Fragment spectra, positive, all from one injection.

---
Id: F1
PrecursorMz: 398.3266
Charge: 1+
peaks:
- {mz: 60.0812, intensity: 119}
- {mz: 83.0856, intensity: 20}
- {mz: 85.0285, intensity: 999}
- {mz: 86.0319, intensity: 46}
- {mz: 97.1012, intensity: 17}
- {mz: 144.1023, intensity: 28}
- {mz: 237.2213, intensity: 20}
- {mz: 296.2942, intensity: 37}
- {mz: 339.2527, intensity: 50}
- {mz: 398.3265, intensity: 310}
CAR 16:1, C23H43NO4, [M+H]+; acylcarnitine by its class-specific fragments. RT 5.3 min.
Assigned peaks: 60.0812 C3H10N+; 85.0285 C4H5O2+; 339.2527 C20H35O4+ (C3H9N lost); 398.3265 C23H44NO4+ precursor

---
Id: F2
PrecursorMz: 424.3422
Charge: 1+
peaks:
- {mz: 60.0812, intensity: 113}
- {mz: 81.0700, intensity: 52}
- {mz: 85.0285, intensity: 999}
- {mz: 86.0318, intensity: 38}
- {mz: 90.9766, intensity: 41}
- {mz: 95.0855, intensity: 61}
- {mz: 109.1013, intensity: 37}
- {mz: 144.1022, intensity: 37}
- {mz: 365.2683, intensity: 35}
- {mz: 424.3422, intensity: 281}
Composition C25H46NO4+; not identified further. RT 5.4 min.
Assigned peaks: 60.0812 C3H10N+; 81.0700 C6H9+; 85.0285 C4H5O2+; 95.0855 C7H11+; 424.3422 C25H46NO4+ precursor

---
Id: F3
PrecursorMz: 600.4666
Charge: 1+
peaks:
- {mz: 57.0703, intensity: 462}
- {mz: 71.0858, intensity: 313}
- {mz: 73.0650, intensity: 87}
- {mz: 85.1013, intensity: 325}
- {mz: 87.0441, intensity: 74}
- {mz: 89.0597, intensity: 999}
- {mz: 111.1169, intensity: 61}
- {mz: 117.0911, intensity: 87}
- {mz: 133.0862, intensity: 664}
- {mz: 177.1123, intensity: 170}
Level 2: Polidocanol | C30H62O10 | [M+NH4]+ | CCCCCCCCCCCCOCCOCCOCCOCCOCCOCCOCCOCCOCCO Chain isomers are possible. RT 5.6 min.
Assigned peaks: 57.0703 C4H9+; 71.0858 C5H11+; 73.0650 C4H9O+; 85.1013 C6H13+; 87.0441 C4H7O2+; 89.0597 C4H9O2+; 111.1169 C8H15+; 117.0911 C6H13O2+; 133.0862 C6H13O3+; 177.1123 C8H17O4+

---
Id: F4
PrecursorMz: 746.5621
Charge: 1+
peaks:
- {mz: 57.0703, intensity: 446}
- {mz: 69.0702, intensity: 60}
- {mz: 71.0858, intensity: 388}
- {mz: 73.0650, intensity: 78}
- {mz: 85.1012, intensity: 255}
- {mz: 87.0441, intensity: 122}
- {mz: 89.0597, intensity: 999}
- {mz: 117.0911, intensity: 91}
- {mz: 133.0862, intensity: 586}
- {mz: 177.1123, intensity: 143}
C37H80NO13+; most likely C37H76O13 as [M+NH4]+. No structure assigned. RT 5.8 min.
Chance of each structure for C37H76O13 [M+NH4]+: CCCCCCCCCCCCCOCCOCCOCCOCCOCCOCCOCCOCCOCCOCCOCCOCCO, p=30%; CC(C)CCCCCCCCCCOCCOCCOCCOCCOCCOCCOCCOCCOCCOCCOCCOCCO, p=6%; other, p=64%
Assigned peaks: 57.0703 C4H9+; 69.0702 C5H9+; 71.0858 C5H11+; 73.0650 C4H9O+; 85.1012 C6H13+; 87.0441 C4H7O2+; 89.0597 C4H9O2+; 117.0911 C6H13O2+; 133.0862 C6H13O3+; 177.1123 C8H17O4+

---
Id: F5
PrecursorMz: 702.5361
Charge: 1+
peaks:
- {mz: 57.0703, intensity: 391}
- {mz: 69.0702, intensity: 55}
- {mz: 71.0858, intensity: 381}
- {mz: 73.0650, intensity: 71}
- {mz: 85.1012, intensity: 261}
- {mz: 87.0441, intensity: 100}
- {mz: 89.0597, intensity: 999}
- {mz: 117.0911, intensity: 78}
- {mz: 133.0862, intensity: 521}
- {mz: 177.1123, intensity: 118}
C35H76NO12+; most likely C35H72O12 as [M+NH4]+. No structure assigned. RT 5.9 min.
Chance of each structure for C35H72O12 [M+NH4]+: CCCCCCCCCCCCCOCCOCCOCCOCCOCCOCCOCCOCCOCCOCCOCCO, p=30%; CC(C)CCCCCCCCCCOCCOCCOCCOCCOCCOCCOCCOCCOCCOCCOCCO, p=8%; other, p=62%
Assigned peaks: 57.0703 C4H9+; 69.0702 C5H9+; 71.0858 C5H11+; 73.0650 C4H9O+; 85.1012 C6H13+; 87.0441 C4H7O2+; 89.0597 C4H9O2+; 117.0911 C6H13O2+; 133.0862 C6H13O3+; 177.1123 C8H17O4+

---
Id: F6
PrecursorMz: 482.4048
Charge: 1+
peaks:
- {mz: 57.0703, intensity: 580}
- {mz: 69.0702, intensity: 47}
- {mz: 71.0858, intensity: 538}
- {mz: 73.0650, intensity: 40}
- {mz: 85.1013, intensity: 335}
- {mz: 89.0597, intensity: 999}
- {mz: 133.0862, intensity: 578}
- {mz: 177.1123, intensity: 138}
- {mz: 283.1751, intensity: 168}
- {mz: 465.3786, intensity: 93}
C25H56NO7+; most likely C25H52O7 as [M+NH4]+. No structure assigned. RT 5.9 min.
Chance of each structure for C25H52O7 [M+NH4]+: CCCCCCCCCCCCCOCCOCCOCCOCCOCCOCCO, p=30%; CC(C)CCCCCCCCCCOCCOCCOCCOCCOCCOCCO, p=11%; other, p=59%
Assigned peaks: 57.0703 C4H9+; 69.0702 C5H9+; 71.0858 C5H11+; 85.1013 C6H13+; 283.1751 C12H27O7+ (C13H29N lost); 465.3786 C25H53O7+ (NH3 lost)

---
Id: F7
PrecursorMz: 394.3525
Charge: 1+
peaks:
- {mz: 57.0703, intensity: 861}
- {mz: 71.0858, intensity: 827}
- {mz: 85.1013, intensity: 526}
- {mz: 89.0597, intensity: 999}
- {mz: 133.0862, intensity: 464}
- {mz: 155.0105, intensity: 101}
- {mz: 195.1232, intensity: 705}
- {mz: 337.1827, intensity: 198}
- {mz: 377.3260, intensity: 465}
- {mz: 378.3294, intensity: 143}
C21H48NO5+; most likely C21H44O5 as [M+NH4]+. No structure assigned. RT 6.0 min.
Chance of each structure for C21H44O5 [M+NH4]+: 2-[2-[2-(2-tridecoxyethoxy)ethoxy]ethoxy]ethanol, CCCCCCCCCCCCCOCCOCCOCCOCCO, p=30%; 2-[2-[2-[2-(11-methyldodecoxy)ethoxy]ethoxy]ethoxy]ethanol, CC(C)CCCCCCCCCCOCCOCCOCCOCCO, p=5%; other, p=65%
Assigned peaks: 57.0703 C4H9+; 71.0858 C5H11+; 85.1013 C6H13+; 195.1232 C8H19O5+ (C13H29N lost); 377.3260 C21H45O5+ (NH3 lost)

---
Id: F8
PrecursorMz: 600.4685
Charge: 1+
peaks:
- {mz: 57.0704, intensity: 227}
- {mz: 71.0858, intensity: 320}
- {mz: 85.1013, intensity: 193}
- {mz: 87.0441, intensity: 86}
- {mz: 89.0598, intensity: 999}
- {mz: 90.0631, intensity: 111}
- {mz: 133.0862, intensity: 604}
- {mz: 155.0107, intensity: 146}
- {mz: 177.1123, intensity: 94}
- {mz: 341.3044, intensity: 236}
C30H62O10, [M+NH4]+: Polidocanol or an isomer (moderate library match). O(CCOCCOCCOCCCCCCCCCCCC)CCOCCOCCOCCOCCOCCO The spectrum does not place double bonds or branches. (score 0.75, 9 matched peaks). RT 6.0 min.
Assigned peaks: 57.0704 C4H9+; 71.0858 C5H11+; 85.1013 C6H13+; 87.0441 C4H7O2+; 89.0598 C4H9O2+; 133.0862 C6H13O3+; 177.1123 C8H17O4+
